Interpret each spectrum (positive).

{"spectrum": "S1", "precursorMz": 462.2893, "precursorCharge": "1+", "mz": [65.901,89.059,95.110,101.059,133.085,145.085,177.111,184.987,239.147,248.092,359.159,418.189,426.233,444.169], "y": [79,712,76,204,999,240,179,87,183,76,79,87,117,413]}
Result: Likely formula C19H40O11 ([M+NH4]+, ion C19H44NO11+). Confidence 0.92. It comes off at 3.3 min.
Fragment ions: 239.147 C10H23O6+; 177.111 C8H17O4+; 145.085 C7H13O3+; 133.085 C6H13O3+; 101.059 C5H9O2+; 89.059 C4H9O2+
Chance of each structure for C19H40O11 [M+NH4]+: OCCOCCOCCOCCOCC(O)COCCOCCOCCOCCO (in silico) 6%; OCCOCCOCCOCCOCCOCC(O)COCCOCCOCCO (in silico) 5%; none of these 89%

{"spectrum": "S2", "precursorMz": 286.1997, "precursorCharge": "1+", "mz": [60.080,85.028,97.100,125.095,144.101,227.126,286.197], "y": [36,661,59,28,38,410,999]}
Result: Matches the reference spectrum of CAR 8:1: C15H27NO4, ion [M+H]+. It comes off at 4.7 min.
Fragment ions: 286.197 C15H28NO4+ precursor; 227.126 C12H19O4+; 125.095 C8H13O+; 85.028 C4H5O2+; 60.080 C3H10N+

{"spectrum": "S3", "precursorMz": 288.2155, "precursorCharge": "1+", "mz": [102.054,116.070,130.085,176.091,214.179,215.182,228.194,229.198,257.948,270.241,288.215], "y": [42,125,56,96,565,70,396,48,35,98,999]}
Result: Level 3: related to the [M+H]+ ion of a known compound, CCCCCCCCCCNC(CC(=O)O)C(=O)O, with +CH2 (+14.0157 Da). Likely C15H29NO4, observed as [M+H]+. The formula is firmer than the structure. It comes off at 5.0 min.
Fragment ions: 288.215 C15H30NO4+ precursor; 228.194 C13H26NO2+; 214.179 C12H24NO2+; 116.070 C5H10NO2+; 102.054 C4H8NO2+

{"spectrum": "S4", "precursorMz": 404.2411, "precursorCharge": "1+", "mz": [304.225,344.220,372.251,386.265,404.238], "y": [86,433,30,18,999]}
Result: The ion is C23H34NO5+. Confidence 0.99. It comes off at 5.2 min.
Fragment ions: 404.238 C23H34NO5+ precursor; 344.220 C21H30NO3+; 304.225 C19H30NO2+

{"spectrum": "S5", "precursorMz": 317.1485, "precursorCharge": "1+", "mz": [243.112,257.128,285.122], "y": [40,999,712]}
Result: Likely formula C17H20N2O4 ([M+H]+, ion C17H21N2O4+). Confidence 0.95. It comes off at 6.2 min.
Fragment ions: 285.122 C16H17N2O3+; 257.128 C15H17N2O2+; 243.112 C14H15N2O2+
Chance of each structure for C17H20N2O4 [M+H]+: C=CC1=C(C)C(=CC2=C(C)C(CCC(=O)OC)C(=O)N2)NC1=O (in silico) 14%; CCC1=C(C=C2NC(=O)C(C=CC(=O)OC)=C2C)NC(=O)C1C (in silico) 4%; none of these 82%

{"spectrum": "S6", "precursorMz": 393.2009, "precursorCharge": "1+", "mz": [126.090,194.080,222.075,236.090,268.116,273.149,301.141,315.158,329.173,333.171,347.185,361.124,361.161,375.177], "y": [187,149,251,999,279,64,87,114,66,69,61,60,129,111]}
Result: The ion is C20H29N2O6+. Confidence 0.96. It comes off at 6.9 min.
Fragment ions: 315.158 C19H23O4+; 301.141 C18H21O4+; 268.116 C13H18NO5+; 236.090 C12H14NO4+; 222.075 C11H12NO4+; 194.080 C10H12NO3+; 126.090 C7H12NO+

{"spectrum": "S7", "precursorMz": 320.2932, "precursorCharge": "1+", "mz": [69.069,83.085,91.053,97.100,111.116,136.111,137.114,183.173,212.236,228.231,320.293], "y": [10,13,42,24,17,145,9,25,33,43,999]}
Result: The ion is C21H38NO+. Confidence 1.00. It comes off at 7.5 min.
Fragment ions: 320.293 C21H38NO+ precursor; 228.231 C14H30NO+; 212.236 C14H30N+; 183.173 C12H23O+; 136.111 C9H14N+; 111.116 C8H15+; 97.100 C7H13+; 91.053 C7H7+; 83.085 C6H11+; 69.069 C5H9+

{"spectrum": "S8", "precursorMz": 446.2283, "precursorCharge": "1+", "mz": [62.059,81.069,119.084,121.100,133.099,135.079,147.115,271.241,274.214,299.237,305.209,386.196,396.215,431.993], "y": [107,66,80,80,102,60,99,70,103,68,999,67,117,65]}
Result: lysophosphatidylethanolamine; LPE 16:4; C21H36NO7P; [M+H]+. It comes off at 7.7 min.
Fragment ions: 305.209 C19H29O3+; 274.214 C18H28NO+; 147.115 C11H15+; 135.079 C9H11O+; 133.099 C10H13+; 121.100 C9H13+; 119.084 C9H11+; 81.069 C6H9+; 62.059 C2H8NO+

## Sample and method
Source given for the study: environmental samples
MS platform: LTQ Orbitrap Elite
Material: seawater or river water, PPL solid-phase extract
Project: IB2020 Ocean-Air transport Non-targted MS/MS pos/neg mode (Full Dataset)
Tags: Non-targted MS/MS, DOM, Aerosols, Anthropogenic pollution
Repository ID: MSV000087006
